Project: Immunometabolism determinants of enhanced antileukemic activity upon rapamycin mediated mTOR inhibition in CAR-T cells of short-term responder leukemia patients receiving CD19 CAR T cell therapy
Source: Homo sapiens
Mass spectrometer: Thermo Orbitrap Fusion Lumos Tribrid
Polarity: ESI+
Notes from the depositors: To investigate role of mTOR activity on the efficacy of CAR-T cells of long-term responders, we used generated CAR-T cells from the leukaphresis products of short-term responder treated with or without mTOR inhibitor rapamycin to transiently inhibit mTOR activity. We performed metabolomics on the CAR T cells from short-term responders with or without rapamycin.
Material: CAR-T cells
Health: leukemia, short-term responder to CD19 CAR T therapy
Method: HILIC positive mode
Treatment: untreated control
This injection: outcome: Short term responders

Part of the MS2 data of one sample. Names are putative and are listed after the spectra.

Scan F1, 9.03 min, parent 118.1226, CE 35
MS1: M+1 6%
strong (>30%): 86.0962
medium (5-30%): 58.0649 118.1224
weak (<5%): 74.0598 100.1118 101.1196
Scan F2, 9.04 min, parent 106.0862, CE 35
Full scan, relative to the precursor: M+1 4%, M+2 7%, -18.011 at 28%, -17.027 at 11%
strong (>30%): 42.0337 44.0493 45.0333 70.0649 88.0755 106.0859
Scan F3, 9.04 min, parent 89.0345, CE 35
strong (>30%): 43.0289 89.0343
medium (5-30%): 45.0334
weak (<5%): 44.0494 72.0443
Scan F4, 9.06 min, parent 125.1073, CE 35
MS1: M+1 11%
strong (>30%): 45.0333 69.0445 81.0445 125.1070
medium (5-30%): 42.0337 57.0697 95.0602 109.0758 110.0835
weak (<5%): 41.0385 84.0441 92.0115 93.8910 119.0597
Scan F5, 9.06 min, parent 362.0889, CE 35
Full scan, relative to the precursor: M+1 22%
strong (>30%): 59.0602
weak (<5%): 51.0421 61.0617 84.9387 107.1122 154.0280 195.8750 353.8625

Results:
F1 (118.1226): Composition C6H16NO+; not identified further.
Assigned peaks: 58.0649 = C3H8N+ (C3H8O lost) | 86.0962 = C5H12N+ (CH4O lost) | 118.1224 = C6H16NO+ precursor
F2 (106.0862): Neutral formula C4H11NO2 ([M+H]+); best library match Diethanolamine, SMILES C(O)CNCCO. Compound class: Organic nitrogen compounds / Organonitrogen compounds.
Assigned peaks: 42.0337 = C2H4N+ (C2H8O2 lost) | 44.0493 = C2H6N+ (C2H6O2 lost) | 45.0333 = C2H5O+ (C2H7NO lost) | 70.0649 = C4H8N+ (2 H2O lost) | 88.0755 = C4H10NO+ (H2O lost) | 106.0859 = C4H12NO2+ precursor
F3 (89.0345): C2H5N2O2+; most likely C2H4N2O2 as [M+H]+. No structure assigned. Class: Carboxylic acids and derivatives.
F4 (125.1073): Composition C7H13N2+; not identified further. Class: Azoles. Estimated probability 1.00.
Assigned peaks: 41.0385 = C3H5+ (C4H8N2 lost) | 42.0337 = C2H4N+ (C5H9N lost) | 57.0697 = C4H9+ (C3H4N2 lost) | 69.0445 = C3H5N2+ (C4H8 lost) | 81.0445 = C4H5N2+ (C3H8 lost) | 95.0602 = C5H7N2+ (C2H6 lost) | 109.0758 = C6H9N2+ (CH4 lost) | 125.1070 = C7H13N2+ precursor
F5 (362.0889): No confident match or formula.
